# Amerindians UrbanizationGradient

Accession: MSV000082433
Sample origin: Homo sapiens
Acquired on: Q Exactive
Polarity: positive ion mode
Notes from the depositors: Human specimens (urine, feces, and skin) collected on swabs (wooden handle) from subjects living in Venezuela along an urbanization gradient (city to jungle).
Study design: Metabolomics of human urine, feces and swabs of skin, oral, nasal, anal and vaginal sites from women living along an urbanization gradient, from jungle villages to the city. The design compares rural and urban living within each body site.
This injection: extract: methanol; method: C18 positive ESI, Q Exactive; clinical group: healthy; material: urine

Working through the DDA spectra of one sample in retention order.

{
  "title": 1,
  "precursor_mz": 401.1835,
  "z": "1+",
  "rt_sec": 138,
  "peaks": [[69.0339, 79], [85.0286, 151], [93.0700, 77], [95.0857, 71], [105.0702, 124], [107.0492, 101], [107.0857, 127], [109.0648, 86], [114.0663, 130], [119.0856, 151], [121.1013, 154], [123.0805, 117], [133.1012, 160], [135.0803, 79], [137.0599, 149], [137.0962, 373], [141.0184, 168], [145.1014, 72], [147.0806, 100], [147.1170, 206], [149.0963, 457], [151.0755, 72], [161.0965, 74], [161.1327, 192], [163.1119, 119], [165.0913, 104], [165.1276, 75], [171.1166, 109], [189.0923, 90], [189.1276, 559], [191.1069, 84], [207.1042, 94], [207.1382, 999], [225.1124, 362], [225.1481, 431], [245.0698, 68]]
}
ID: Likely formula C19H28O9 ([M+H]+, ion C19H29O9+). (p = 0.95).
Assigned peaks: 225.1481: C13H21O3+ | 225.1124: C12H17O4+ | 207.1382: C13H19O2+ | 191.1069: C12H15O2+ | 189.1276: C13H17O+ | 171.1166: C13H15+ | 165.1276: C11H17O+ | 165.0913: C10H13O2+ | 163.1119: C11H15O+ | 161.1327: C12H17+ | 161.0965: C11H13O+ | 151.0755: C9H11O2+ | 149.0963: C10H13O+ | 147.1170: C11H15+ | 147.0806: C10H11O+ | 145.1014: C11H13+ | 141.0184: C6H5O4+ | 137.0962: C9H13O+ | 137.0599: C8H9O2+ | 135.0803: C9H11O+ | 133.1012: C10H13+ | 123.0805: C8H11O+ | 121.1013: C9H13+ | 119.0856: C9H11+ | 109.0648: C7H9O+ | 107.0857: C8H11+ | 107.0492: C7H7O+ | 105.0702: C8H9+ | 95.0857: C7H11+ | 93.0700: C7H9+ | 85.0286: C4H5O2+ | 69.0339: C4H5O+

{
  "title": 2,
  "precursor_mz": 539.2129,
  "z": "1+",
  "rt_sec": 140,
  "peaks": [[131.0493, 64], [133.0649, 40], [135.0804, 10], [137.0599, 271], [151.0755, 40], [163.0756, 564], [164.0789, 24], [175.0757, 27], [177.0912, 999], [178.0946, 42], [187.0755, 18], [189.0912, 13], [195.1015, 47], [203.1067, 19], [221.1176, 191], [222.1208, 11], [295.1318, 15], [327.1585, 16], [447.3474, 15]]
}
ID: Ion formula C26H35O12+; adduct and structure open. (p = 0.99).
Assigned peaks: 221.1176: C13H17O3+ | 195.1015: C11H15O3+ | 177.0912: C11H13O2+ | 163.0756: C10H11O2+ | 137.0599: C8H9O2+ | 133.0649: C9H9O+ | 131.0493: C9H7O+

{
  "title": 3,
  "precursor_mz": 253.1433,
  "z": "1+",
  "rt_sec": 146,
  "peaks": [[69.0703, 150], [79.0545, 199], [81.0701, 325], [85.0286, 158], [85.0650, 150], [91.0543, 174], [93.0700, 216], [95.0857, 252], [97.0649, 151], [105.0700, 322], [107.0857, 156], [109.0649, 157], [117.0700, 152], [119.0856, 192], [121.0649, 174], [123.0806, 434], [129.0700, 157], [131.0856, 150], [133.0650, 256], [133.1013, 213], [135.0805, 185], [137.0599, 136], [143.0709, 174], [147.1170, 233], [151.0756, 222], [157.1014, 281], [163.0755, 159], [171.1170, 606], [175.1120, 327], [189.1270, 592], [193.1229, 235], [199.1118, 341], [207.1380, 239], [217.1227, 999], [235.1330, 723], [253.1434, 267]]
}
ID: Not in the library, but it fragments like Verrucarol (CC1=CC2OC3CC(O)C(C)(C2(CO)CC1)C31CO1) offset by -14.0157 = -CH2. Likely C14H20O4, observed as [M+H]+. Treat the relationship as a lead only.
Assigned peaks: 253.1434: precursor | 235.1330: C14H19O3+ (H2O lost) | 217.1227: C14H17O2+ (2 H2O lost) | 199.1118: C14H15O+ (3 H2O lost) | 189.1270: C13H17O+ (CH2O2 + H2O lost) | 175.1120: C12H15O+ (C2H6O3 lost) | 171.1170: C13H15+ (CH6O4 lost) | 157.1014: C12H13+ (C2H8O4 lost) | 147.1170: C11H15+ | 135.0805: C9H11O+ | 133.1013: C10H13+ | 133.0650: C9H9O+ | 131.0856: C10H11+ | 129.0700: C10H9+ | 123.0806: C8H11O+ | 121.0649: C8H9O+ | 119.0856: C9H11+ | 117.0700: C9H9+ | 109.0649: C7H9O+ | 107.0857: C8H11+ | 105.0700: C8H9+ | 97.0649: C6H9O+ | 95.0857: C7H11+ | 93.0700: C7H9+ | 91.0543: C7H7+ | 81.0701: C6H9+ | 79.0545: C6H7+

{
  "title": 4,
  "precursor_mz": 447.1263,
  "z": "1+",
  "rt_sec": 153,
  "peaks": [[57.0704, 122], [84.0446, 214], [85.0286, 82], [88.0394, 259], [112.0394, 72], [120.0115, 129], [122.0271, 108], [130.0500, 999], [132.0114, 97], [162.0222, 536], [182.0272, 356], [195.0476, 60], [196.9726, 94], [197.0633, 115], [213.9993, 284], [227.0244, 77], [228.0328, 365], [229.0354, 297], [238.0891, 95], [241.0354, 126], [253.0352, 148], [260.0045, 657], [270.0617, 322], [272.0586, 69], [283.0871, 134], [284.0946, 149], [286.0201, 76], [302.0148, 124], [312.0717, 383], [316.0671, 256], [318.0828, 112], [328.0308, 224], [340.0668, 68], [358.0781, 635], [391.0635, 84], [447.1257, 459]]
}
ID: Likely formula C18H26N2O7S2 ([M+H]+, ion C18H27N2O7S2+). Class: Carboxylic acids and derivatives. (p = 0.94).
Assigned peaks: 447.1257: precursor | 391.0635: C14H19N2O7S2+ (C4H8 lost) | 358.0781: C15H20NO5S2+ (C3H7NO2 lost) | 340.0668: C15H18NO4S2+ | 328.0308: C13H14NO5S2+ | 318.0828: C13H20NO4S2+ | 316.0671: C13H18NO4S2+ | 312.0717: C14H18NO3S2+ | 302.0148: C11H12NO5S2+ | 286.0201: C11H12NO4S2+ | 284.0946: C13H18NO4S+ | 283.0871: C13H17NO4S+• | 272.0586: C11H14NO5S+ | 260.0045: C9H10NO4S2+ | 238.0891: C12H16NO2S+ | 228.0328: C9H10NO4S+ | 197.0633: C10H13O2S+ | 196.9726: C8H5O2S2+ | 195.0476: C10H11O2S+ | 182.0272: C8H8NO2S+ | 162.0222: C5H8NO3S+ | 132.0114: C4H6NO2S+ | 130.0500: C5H8NO3+ | 122.0271: C3H8NO2S+ | 120.0115: C3H6NO2S+ | 112.0394: C5H6NO2+ | 88.0394: C3H6NO2+ | 85.0286: C4H5O2+ | 84.0446: C4H6NO+ | 57.0704: C4H9+

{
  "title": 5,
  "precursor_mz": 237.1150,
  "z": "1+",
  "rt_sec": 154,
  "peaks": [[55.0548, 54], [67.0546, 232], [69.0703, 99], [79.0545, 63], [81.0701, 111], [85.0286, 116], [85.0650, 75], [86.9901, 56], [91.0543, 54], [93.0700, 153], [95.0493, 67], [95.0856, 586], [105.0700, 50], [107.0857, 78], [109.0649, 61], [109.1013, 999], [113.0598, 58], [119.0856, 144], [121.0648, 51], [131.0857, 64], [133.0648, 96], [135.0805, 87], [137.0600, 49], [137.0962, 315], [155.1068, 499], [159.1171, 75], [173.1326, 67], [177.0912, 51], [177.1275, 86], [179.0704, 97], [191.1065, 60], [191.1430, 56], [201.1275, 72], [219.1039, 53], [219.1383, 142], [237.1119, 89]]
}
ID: Likely formula C10H20O4S ([M+H]+, ion C10H21O4S+). (p = 0.90).
Possible structures for C10H20O4S [M+H]+ (probability): 7% C[S+]([O-])CCCCCCC(O)CC(=O)O (in silico) | 4% C[S+]([O-])CCCCCC(O)CCC(=O)O (in silico) | 89% something else
Assigned peaks: 155.1068: C9H15O2+ (CH6O2S lost) | 137.0962: C9H13O+ | 137.0600: C8H9O2+ | 135.0805: C9H11O+ | 133.0648: C9H9O+ | 131.0857: C10H11+ | 121.0648: C8H9O+ | 119.0856: C9H11+ | 113.0598: C6H9O2+ | 109.1013: C8H13+ | 109.0649: C7H9O+ | 107.0857: C8H11+ | 105.0700: C8H9+ | 95.0856: C7H11+ | 95.0493: C6H7O+ | 93.0700: C7H9+ | 91.0543: C7H7+ | 86.9901: C3H3OS+ | 85.0650: C5H9O+ | 85.0286: C4H5O2+ | 81.0701: C6H9+ | 79.0545: C6H7+ | 69.0703: C5H9+ | 67.0546: C5H7+ | 55.0548: C4H7+

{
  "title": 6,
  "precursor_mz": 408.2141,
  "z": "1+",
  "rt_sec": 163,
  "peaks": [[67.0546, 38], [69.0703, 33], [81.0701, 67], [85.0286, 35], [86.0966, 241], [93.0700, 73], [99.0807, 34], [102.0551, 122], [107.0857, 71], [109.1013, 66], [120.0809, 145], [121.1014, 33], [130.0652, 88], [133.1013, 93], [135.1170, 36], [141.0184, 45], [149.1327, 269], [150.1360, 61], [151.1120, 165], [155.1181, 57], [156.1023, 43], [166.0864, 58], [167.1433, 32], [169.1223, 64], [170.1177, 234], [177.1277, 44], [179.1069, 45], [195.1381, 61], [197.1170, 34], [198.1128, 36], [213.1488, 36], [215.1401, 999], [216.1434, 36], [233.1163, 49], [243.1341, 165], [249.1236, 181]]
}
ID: Likely formula C20H29N3O6 ([M+H]+, ion C20H30N3O6+). Class: Polypeptides. (p = 0.93).
Assigned peaks: 249.1236: C13H17N2O3+ | 243.1341: C11H19N2O4+ | 215.1401: C10H19N2O3+ | 195.1381: C12H19O2+ | 179.1069: C11H15O2+ | 177.1277: C12H17O+ | 170.1177: C9H16NO2+ | 169.1223: C10H17O2+ | 166.0864: C9H12NO2+ | 156.1023: C8H14NO2+ | 155.1181: C8H15N2O+ | 151.1120: C10H15O+ | 149.1327: C11H17+ | 141.0184: C6H5O4+ | 133.1013: C10H13+ | 130.0652: C9H8N+ | 120.0809: C8H10N+ | 109.1013: C8H13+ | 107.0857: C8H11+ | 102.0551: C4H8NO2+ | 93.0700: C7H9+ | 86.0966: C5H12N+ | 81.0701: C6H9+

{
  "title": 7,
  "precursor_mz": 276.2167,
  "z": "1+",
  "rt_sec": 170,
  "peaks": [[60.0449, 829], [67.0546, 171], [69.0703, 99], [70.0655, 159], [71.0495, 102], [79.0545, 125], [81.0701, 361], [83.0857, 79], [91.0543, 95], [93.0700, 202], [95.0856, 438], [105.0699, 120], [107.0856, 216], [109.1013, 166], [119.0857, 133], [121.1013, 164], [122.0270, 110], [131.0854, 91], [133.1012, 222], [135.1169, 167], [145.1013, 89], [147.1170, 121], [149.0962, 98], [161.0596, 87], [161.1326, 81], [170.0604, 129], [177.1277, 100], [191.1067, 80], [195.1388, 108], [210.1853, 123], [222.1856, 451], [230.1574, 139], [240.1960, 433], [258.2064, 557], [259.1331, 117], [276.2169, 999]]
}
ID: Likely formula C14H29NO4 ([M+H]+, ion C14H30NO4+). (p = 0.93).
Assigned peaks: 276.2169: precursor | 258.2064: C14H28NO3+ (H2O lost) | 240.1960: C14H26NO2+ (2 H2O lost) | 222.1856: C14H24NO+ (3 H2O lost) | 210.1853: C13H24NO+ (CH6O3 lost) | 195.1388: C12H19O2+ (C2H11NO2 lost) | 177.1277: C12H17O+ (C2H13NO3 lost) | 161.1326: C12H17+ | 149.0962: C10H13O+ | 147.1170: C11H15+ | 145.1013: C11H13+ | 135.1169: C10H15+ | 133.1012: C10H13+ | 131.0854: C10H11+ | 121.1013: C9H13+ | 119.0857: C9H11+ | 109.1013: C8H13+ | 107.0856: C8H11+ | 105.0699: C8H9+ | 95.0856: C7H11+ | 93.0700: C7H9+ | 91.0543: C7H7+ | 83.0857: C6H11+ | 81.0701: C6H9+ | 79.0545: C6H7+ | 71.0495: C4H7O+ | 70.0655: C4H8N+ | 69.0703: C5H9+ | 67.0546: C5H7+ | 60.0449: C2H6NO+

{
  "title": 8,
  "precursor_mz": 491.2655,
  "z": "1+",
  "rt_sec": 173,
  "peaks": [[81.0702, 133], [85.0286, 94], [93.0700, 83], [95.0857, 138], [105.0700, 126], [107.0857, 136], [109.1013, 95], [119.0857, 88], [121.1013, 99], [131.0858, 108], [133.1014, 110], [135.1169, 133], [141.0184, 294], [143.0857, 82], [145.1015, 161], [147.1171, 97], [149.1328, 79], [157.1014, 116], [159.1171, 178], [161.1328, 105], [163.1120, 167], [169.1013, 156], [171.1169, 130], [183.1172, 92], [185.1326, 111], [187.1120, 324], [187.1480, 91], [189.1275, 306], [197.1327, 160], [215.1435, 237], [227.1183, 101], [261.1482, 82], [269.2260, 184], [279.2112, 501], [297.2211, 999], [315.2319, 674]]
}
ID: Ion formula C27H39O8+; adduct and structure open. (p = 0.99).
Assigned peaks: 315.2319: C21H31O2+ | 297.2211: C21H29O+ | 279.2112: C21H27+ | 269.2260: C20H29+ | 261.1482: C16H21O3+ | 215.1435: C15H19O+ | 197.1327: C15H17+ | 189.1275: C13H17O+ | 187.1480: C14H19+ | 187.1120: C13H15O+ | 185.1326: C14H17+ | 183.1172: C14H15+ | 171.1169: C13H15+ | 169.1013: C13H13+ | 163.1120: C11H15O+ | 161.1328: C12H17+ | 159.1171: C12H15+ | 157.1014: C12H13+ | 149.1328: C11H17+ | 147.1171: C11H15+ | 145.1015: C11H13+ | 143.0857: C11H11+ | 141.0184: C6H5O4+ | 135.1169: C10H15+ | 133.1014: C10H13+ | 131.0858: C10H11+ | 121.1013: C9H13+ | 119.0857: C9H11+ | 109.1013: C8H13+ | 107.0857: C8H11+ | 105.0700: C8H9+ | 95.0857: C7H11+ | 93.0700: C7H9+ | 85.0286: C4H5O2+ | 81.0702: C6H9+

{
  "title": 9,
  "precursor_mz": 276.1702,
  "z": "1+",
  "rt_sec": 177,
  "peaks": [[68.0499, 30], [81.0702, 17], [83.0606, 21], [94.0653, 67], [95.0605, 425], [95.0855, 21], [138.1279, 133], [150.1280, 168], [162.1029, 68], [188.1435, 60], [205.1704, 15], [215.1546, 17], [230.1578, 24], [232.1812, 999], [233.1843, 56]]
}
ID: Ion formula C15H22N3O2+; adduct and structure open. (p = 0.95).
Possible structures for C15H21N3O2 [M+H]+ (probability): 12% CCCCCc1cccn1C(Cc1cnc[nH]1)C(=O)O (in silico) | 88% something else
Assigned peaks: 232.1812: C14H22N3+ (CO2 lost) | 188.1435: C13H18N+ (C2H4N2O2 lost) | 162.1029: C9H12N3+ | 150.1280: C10H16N+ | 138.1279: C9H16N+ | 95.0605: C5H7N2+ | 94.0653: C6H8N+

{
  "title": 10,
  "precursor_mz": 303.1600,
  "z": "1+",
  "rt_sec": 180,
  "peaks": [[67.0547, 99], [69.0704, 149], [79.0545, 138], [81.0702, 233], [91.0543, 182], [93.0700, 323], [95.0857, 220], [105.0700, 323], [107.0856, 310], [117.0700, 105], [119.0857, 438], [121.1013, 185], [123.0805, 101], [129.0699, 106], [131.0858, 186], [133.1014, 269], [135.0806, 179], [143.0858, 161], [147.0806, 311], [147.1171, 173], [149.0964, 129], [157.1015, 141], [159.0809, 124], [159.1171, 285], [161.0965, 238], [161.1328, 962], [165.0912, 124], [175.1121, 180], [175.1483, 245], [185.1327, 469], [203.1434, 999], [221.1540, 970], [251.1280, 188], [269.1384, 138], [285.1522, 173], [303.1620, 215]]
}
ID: Tentative composition C18H23O4+. Possibly formed in the source. (p = 0.71).
Assigned peaks: 303.1620: precursor | 251.1280: C14H19O4+ (C4H4 lost) | 221.1540: C14H21O2+ (C4H2O2 lost) | 203.1434: C14H19O+ | 185.1327: C14H17+ | 175.1483: C13H19+ | 175.1121: C12H15O+ | 165.0912: C10H13O2+ | 161.1328: C12H17+ | 161.0965: C11H13O+ | 159.1171: C12H15+ | 159.0809: C11H11O+ | 157.1015: C12H13+ | 149.0964: C10H13O+ | 147.1171: C11H15+ | 147.0806: C10H11O+ | 143.0858: C11H11+ | 135.0806: C9H11O+ | 133.1014: C10H13+ | 131.0858: C10H11+ | 129.0699: C10H9+ | 123.0805: C8H11O+ | 121.1013: C9H13+ | 119.0857: C9H11+ | 117.0700: C9H9+ | 107.0856: C8H11+ | 105.0700: C8H9+ | 95.0857: C7H11+ | 93.0700: C7H9+ | 91.0543: C7H7+ | 81.0702: C6H9+ | 79.0545: C6H7+ | 69.0704: C5H9+ | 67.0547: C5H7+

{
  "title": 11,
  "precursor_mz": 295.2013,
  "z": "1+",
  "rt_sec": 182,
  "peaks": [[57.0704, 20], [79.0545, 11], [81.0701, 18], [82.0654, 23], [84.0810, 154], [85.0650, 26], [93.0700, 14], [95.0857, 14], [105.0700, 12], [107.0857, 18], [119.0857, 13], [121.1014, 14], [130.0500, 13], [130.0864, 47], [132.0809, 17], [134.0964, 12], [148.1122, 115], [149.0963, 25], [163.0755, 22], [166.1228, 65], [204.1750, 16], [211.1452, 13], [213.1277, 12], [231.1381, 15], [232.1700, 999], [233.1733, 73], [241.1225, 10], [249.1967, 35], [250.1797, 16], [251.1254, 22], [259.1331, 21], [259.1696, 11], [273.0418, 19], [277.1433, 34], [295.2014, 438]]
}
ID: Ion formula C16H27N2O3+; adduct and structure open. (p = 0.97).
Assigned peaks: 295.2014: precursor | 232.1700: C15H22NO+ (CH5NO2 lost) | 166.1228: C10H16NO+ | 148.1122: C10H14N+ | 130.0864: C6H12NO2+ | 84.0810: C5H10N+

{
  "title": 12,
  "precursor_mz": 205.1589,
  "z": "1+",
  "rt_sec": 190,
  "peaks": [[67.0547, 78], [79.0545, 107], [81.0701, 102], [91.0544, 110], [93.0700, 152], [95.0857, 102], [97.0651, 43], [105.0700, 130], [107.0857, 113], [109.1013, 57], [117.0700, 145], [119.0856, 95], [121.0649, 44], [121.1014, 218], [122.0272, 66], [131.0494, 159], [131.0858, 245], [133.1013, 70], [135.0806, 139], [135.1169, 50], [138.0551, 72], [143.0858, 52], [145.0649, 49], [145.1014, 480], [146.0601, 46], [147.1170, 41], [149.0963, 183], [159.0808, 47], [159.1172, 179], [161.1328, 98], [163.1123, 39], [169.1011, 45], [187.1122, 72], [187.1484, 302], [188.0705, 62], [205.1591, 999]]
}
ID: Ion formula C14H21O+; adduct and structure open. (p = 1.00).
Assigned peaks: 205.1591: precursor | 187.1484: C14H19+ (H2O lost) | 163.1123: C11H15O+ (C3H6 lost) | 161.1328: C12H17+ (C2H4O lost) | 159.1172: C12H15+ (C2H6O lost) | 149.0963: C10H13O+ (C4H8 lost) | 147.1170: C11H15+ (C3H6O lost) | 145.1014: C11H13+ (C3H8O lost) | 143.0858: C11H11+ (C3H10O lost) | 135.1169: C10H15+ (C4H6O lost) | 135.0806: C9H11O+ (C5H10 lost) | 133.1013: C10H13+ (C4H8O lost) | 131.0858: C10H11+ (C4H10O lost) | 121.1014: C9H13+ (C5H8O lost) | 121.0649: C8H9O+ (C6H12 lost) | 119.0856: C9H11+ (C5H10O lost) | 117.0700: C9H9+ (C5H12O lost) | 109.1013: C8H13+ (C6H8O lost) | 107.0857: C8H11+ (C6H10O lost) | 105.0700: C8H9+ | 97.0651: C6H9O+ | 95.0857: C7H11+ | 93.0700: C7H9+ | 91.0544: C7H7+ | 81.0701: C6H9+ | 79.0545: C6H7+ | 67.0547: C5H7+

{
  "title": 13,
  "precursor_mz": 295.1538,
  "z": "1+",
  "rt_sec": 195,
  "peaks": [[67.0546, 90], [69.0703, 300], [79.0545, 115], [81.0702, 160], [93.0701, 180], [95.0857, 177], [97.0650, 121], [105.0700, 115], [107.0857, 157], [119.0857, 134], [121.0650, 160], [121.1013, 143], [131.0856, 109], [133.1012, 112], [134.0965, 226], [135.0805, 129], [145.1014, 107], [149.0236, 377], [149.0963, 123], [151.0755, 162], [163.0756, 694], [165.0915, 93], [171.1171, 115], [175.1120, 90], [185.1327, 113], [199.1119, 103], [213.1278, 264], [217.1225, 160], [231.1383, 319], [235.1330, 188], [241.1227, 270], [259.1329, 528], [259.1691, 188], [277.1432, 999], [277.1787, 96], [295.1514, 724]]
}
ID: No annotation.

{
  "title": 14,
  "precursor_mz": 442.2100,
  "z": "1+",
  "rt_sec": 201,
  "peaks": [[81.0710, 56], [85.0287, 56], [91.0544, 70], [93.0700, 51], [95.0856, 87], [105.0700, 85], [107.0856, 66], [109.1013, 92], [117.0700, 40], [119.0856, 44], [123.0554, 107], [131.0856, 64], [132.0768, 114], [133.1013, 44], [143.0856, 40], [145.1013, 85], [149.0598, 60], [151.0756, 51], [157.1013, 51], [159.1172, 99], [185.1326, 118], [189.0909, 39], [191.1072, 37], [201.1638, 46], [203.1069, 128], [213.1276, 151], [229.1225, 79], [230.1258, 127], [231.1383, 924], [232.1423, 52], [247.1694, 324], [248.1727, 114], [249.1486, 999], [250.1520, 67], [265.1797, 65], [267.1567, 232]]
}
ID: Likely formula C21H28O9 ([M+NH4]+, ion C21H32NO9+). (p = 0.95).
Assigned peaks: 265.1797: C16H25O3+ | 249.1486: C15H21O3+ | 247.1694: C16H23O2+ | 231.1383: C15H19O2+ | 229.1225: C15H17O2+ | 213.1276: C15H17O+ | 203.1069: C13H15O2+ | 201.1638: C15H21+ | 185.1326: C14H17+ | 159.1172: C12H15+ | 157.1013: C12H13+ | 151.0756: C9H11O2+ | 149.0598: C9H9O2+ | 145.1013: C11H13+ | 143.0856: C11H11+ | 133.1013: C10H13+ | 131.0856: C10H11+ | 119.0856: C9H11+ | 109.1013: C8H13+ | 107.0856: C8H11+ | 105.0700: C8H9+ | 95.0856: C7H11+ | 93.0700: C7H9+ | 91.0544: C7H7+ | 85.0287: C4H5O2+

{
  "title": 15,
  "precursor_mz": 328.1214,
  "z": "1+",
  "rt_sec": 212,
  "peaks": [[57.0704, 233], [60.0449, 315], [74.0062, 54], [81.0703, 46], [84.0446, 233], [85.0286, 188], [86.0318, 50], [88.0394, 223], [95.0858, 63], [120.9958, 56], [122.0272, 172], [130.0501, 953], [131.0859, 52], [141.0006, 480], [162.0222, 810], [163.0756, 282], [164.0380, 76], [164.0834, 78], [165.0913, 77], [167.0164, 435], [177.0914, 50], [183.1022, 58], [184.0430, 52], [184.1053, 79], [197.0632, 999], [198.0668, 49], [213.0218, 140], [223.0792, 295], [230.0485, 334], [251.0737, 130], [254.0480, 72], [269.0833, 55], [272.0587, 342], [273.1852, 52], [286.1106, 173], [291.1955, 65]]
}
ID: Likely formula C15H21NO5S ([M+H]+, ion C15H22NO5S+). (p = 0.98).
Possible structures for C15H21NO5S [M+H]+ (probability): 9% CC(=O)NC(CSc1cc(O)c(C(C)(C)C)cc1O)C(=O)O (in silico) | 3% CC(=O)NC(CSc1c(O)ccc(O)c1C(C)(C)C)C(=O)O (in silico) | 88% something else
Assigned peaks: 286.1106: C13H20NO4S+ (C2H2O lost) | 272.0587: C11H14NO5S+ (C4H8 lost) | 269.0833: C13H17O4S+ (C2H5NO lost) | 254.0480: C11H12NO4S+ (C4H10O lost) | 251.0737: C13H15O3S+ (C2H7NO2 lost) | 230.0485: C9H12NO4S+ (C6H10O lost) | 223.0792: C12H15O2S+ | 213.0218: C9H9O4S+ | 197.0632: C10H13O2S+ | 184.0430: C8H10NO2S+ | 183.1022: C10H15O3+ | 177.0914: C11H13O2+ | 167.0164: C8H7O2S+ | 165.0913: C10H13O2+ | 164.0380: C5H10NO3S+ | 163.0756: C10H11O2+ | 162.0222: C5H8NO3S+ | 141.0006: C6H5O2S+ | 131.0859: C10H11+ | 130.0501: C5H8NO3+ | 122.0272: C3H8NO2S+ | 120.9958: C3H5O3S+ | 95.0858: C7H11+ | 88.0394: C3H6NO2+ | 85.0286: C4H5O2+ | 84.0446: C4H6NO+ | 81.0703: C6H9+ | 74.0062: C2H4NS+ | 60.0449: C2H6NO+ | 57.0704: C4H9+

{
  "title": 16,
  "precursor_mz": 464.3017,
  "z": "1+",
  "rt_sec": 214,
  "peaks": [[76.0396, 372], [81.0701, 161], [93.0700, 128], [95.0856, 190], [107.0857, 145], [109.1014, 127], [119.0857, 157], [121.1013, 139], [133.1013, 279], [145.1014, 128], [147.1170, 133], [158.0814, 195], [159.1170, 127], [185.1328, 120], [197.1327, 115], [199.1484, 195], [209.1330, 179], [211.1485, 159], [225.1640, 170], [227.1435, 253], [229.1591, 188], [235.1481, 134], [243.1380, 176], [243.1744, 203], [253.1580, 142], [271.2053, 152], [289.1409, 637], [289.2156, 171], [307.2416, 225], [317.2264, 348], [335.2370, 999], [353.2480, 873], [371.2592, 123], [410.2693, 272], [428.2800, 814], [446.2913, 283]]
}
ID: Level 3: related to the [M+H-H2O]+ ion of glycocholic acid, CC(CCC(=O)NCC(=O)O)C1CCC2C3C(O)CC4CC(O)CCC4(C)C3CC(O)C12C, with +O (+15.9949 Da). That gives C26H42NO6+. Treat the relationship as a lead only.
Assigned peaks: 446.2913: C26H40NO5+ (H2O lost) | 428.2800: C26H38NO4+ (2 H2O lost) | 371.2592: C24H35O3+ (C2H7NO3 lost) | 353.2480: C24H33O2+ | 335.2370: C24H31O+ | 253.1580: C18H21O+ | 243.1744: C17H23O+ | 243.1380: C16H19O2+ | 229.1591: C16H21O+ | 227.1435: C16H19O+ | 225.1640: C17H21+ | 211.1485: C16H19+ | 209.1330: C16H17+ | 199.1484: C15H19+ | 197.1327: C15H17+ | 185.1328: C14H17+ | 159.1170: C12H15+ | 158.0814: C7H12NO3+ | 147.1170: C11H15+ | 145.1014: C11H13+ | 133.1013: C10H13+ | 121.1013: C9H13+ | 119.0857: C9H11+ | 109.1014: C8H13+ | 107.0857: C8H11+ | 95.0856: C7H11+ | 93.0700: C7H9+ | 81.0701: C6H9+ | 76.0396: C2H6NO2+

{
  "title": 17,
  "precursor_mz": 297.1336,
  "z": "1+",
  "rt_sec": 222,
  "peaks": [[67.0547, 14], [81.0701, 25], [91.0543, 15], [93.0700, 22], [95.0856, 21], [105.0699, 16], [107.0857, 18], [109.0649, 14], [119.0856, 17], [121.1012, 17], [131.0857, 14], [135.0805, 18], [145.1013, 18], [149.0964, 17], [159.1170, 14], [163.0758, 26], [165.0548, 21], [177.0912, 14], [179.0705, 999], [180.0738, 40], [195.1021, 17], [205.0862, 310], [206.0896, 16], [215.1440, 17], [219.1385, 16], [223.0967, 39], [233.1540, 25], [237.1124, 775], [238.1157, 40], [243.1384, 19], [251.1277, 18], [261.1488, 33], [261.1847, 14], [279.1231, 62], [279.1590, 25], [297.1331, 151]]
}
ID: Likely formula C15H20O6 ([M+H]+, ion C15H21O6+). (p = 0.82).
Assigned peaks: 297.1331: precursor | 279.1231: C15H19O5+ (H2O lost) | 237.1124: C13H17O4+ (C2H4O2 lost) | 205.0862: C12H13O3+ (C3H8O3 lost) | 179.0705: C10H11O3+

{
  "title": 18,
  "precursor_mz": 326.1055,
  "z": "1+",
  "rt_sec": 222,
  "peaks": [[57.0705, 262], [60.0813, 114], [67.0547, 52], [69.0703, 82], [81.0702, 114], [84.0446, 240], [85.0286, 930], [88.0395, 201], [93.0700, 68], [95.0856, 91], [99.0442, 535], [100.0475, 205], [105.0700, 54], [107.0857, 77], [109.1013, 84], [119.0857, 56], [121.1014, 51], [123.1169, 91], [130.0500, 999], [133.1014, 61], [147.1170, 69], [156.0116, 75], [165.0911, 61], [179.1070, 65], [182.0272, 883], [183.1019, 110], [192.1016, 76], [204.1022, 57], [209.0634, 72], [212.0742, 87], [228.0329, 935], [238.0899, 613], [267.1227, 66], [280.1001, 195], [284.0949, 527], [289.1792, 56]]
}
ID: Likely formula C15H19NO5S ([M+H]+, ion C15H20NO5S+). (p = 0.96).
Assigned peaks: 284.0949: C13H18NO4S+ (C2H2O lost) | 280.1001: C14H18NO3S+ (CH2O2 lost) | 267.1227: C14H19O5+ (CHNS lost) | 238.0899: C12H16NO2S+ (C3H4O3 lost) | 228.0329: C9H10NO4S+ (C6H10O lost) | 212.0742: C10H14NO2S+ | 209.0634: C11H13O2S+ | 204.1022: C12H14NO2+ | 192.1016: C11H14NO2+ | 183.1019: C10H15O3+ | 182.0272: C8H8NO2S+ | 179.1070: C11H15O2+ | 165.0911: C10H13O2+ | 156.0116: C6H6NO2S+ | 147.1170: C11H15+ | 133.1014: C10H13+ | 130.0500: C5H8NO3+ | 123.1169: C9H15+ | 121.1014: C9H13+ | 119.0857: C9H11+ | 109.1013: C8H13+ | 107.0857: C8H11+ | 105.0700: C8H9+ | 99.0442: C5H7O2+ | 95.0856: C7H11+ | 93.0700: C7H9+ | 88.0395: C3H6NO2+ | 85.0286: C4H5O2+ | 84.0446: C4H6NO+ | 81.0702: C6H9+ | 69.0703: C5H9+ | 67.0547: C5H7+ | 60.0813: C3H10N+ | 57.0705: C4H9+
